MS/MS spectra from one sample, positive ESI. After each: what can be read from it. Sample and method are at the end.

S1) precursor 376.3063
142.1593 109 C9H20N+
190.1077 44 C8H16NO4+
214.2531 46 C14H32N+
226.2532 85 C15H32N+
260.1859 24
274.2016 109 C14H28NO4+
340.2849 24
358.2956 999 C20H40NO4+ (H2O lost)
376.3062 356 precursor
-> Ion formula C20H42NO5+; adduct and structure open. Likely class: Organooxygen compounds. Observed at 243 s.

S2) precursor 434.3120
79.0550 36
80.0501 54 C5H6N+
81.0706 106 C6H9+
83.0861 42 C6H11+
84.0452 120 C4H6NO+
86.0608 85 C4H8NO+
93.0705 82 C7H9+
95.0861 76 C7H11+
97.0290 181 C5H5O2+
102.0556 65 C4H8NO2+
107.0861 56 C8H11+
109.1018 53 C8H13+
121.1016 77 C9H13+
126.0554 61 C6H8NO2+
135.1174 59 C10H15+
144.0658 77 C6H10NO3+
156.0663 37
168.0655 39
186.0767 75 C8H12NO4+
204.0881 42 C8H14NO5+
236.2379 79 C16H30N+
248.2384 64
254.2483 386 C16H32NO+
272.2593 41 C16H34NO2+
278.2483 199
296.2589 417 C18H34NO2+
307.7369 40
320.2596 64 C20H34NO2+
338.2695 122 C20H36NO3+ (C2H8O4 lost)
350.2703 104 C21H36NO3+ (CH8O4 lost)
362.2690 35
368.2789 65
380.2807 218 C22H38NO4+ (3 H2O lost)
398.2907 781 C22H40NO5+ (2 H2O lost)
416.3014 999 C22H42NO6+ (H2O lost)
434.3139 224 precursor
-> C22H44NO7+; most likely C22H43NO7 as [M+H]+. No structure assigned. Observed at 249 s.

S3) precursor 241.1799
79.0550 282 C6H7+
81.0706 568 C6H9+
83.0499 82 C5H7O+
83.0862 343 C6H11+
91.0548 80 C7H7+
93.0704 258 C7H9+
95.0862 715 C7H11+
97.0654 164 C6H9O+
97.1018 779 C7H13+
105.0704 77 C8H9+
107.0861 535 C8H11+
109.1017 403 C8H13+
111.0809 71 C7H11O+
117.0703 122 C9H9+
119.0860 58 C9H11+
121.1016 252 C9H13+
123.0810 83 C8H11O+
123.1173 90 C9H15+
125.0965 818 C8H13O+
131.0857 188 C10H11+
133.1014 49
135.0811 97
135.1170 140 C10H15+
145.1011 117 C11H13+ (C3H12O3 lost)
153.0914 63 C9H13O2+ (C5H12O lost)
159.1181 55 C12H15+ (C2H10O3 lost)
161.1330 52 C12H17+ (C2H8O3 lost)
163.1482 48 C12H19+ (C2H6O3 lost)
171.1023 90
177.1643 167 C13H21+ (CH2O2 + H2O lost)
187.1485 388 C14H19+ (3 H2O lost)
189.1121 133
195.1741 49
205.1591 238 C14H21O+ (2 H2O lost)
223.1697 999 C14H23O2+ (H2O lost)
241.1801 759 precursor
-> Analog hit: FA 18:2;O | [M+H]+ | delta -56.0626 | -C4H8. (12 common, 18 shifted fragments) So [M+H]+ of C14H24O3. The scaffold is a hypothesis. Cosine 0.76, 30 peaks. Observed at 247 s.

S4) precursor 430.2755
76.9356 37
107.8677 28
119.1236 26
131.1144 24
143.0319 112 C4H8NaO4+
268.2251 184 C14H31NNaO2+
307.7528 36
310.2358 670 C16H33NNaO3+
340.2461 63 C17H35NNaO4+ (C3H6O3 lost)
354.3443 27
394.2585 172
430.2779 999 precursor
-> C20H41NNaO7+; most likely C20H41NO7 as [M+Na]+. No structure assigned. Observed at 243 s.

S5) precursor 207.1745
79.0551 115 C6H7+
81.0706 337 C6H9+
85.0656 83 C5H9O+
91.0551 172 C7H7+
93.0706 168 C7H9+
95.0861 336 C7H11+
97.0657 66 C6H9O+
97.1015 63 C7H13+
100.9749 47
105.0705 160 C8H9+
107.0861 312 C8H11+
109.1016 429 C8H13+ (C6H10O lost)
111.0815 48 C7H11O+ (C7H12 lost)
115.9649 364
116.9717 73
119.0863 190 C9H11+ (C5H12O lost)
121.1016 208 C9H13+ (C5H10O lost)
123.1173 180 C9H15+ (C5H8O lost)
124.0876 103
125.0966 65 C8H13O+ (C6H10 lost)
133.1019 341 C10H13+ (C4H10O lost)
133.9757 78
135.1173 115 C10H15+ (C4H8O lost)
137.0963 78 C9H13O+ (C5H10 lost)
147.0449 48
147.1169 232 C11H15+ (C3H8O lost)
148.0876 56
149.1333 125 C11H17+ (C3H6O lost)
161.1332 140 C12H17+ (C2H6O lost)
163.1492 114 C12H19+ (C2H4O lost)
165.1139 223
166.0982 61
189.1642 999 C14H21+ (H2O lost)
190.0985 61
193.0497 66
207.1745 860 precursor
-> Ion formula C14H23O+; adduct and structure open. Observed at 244 s.

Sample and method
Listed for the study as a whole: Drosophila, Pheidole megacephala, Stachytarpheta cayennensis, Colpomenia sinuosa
MS platform: Q Exactive
This injection: extract: methanol-water (4:1); method: C18 reverse phase, positive mode, Q Exactive; material: insect; latitude and longitude as deposited: 21.63 N, 158.04 W
Title: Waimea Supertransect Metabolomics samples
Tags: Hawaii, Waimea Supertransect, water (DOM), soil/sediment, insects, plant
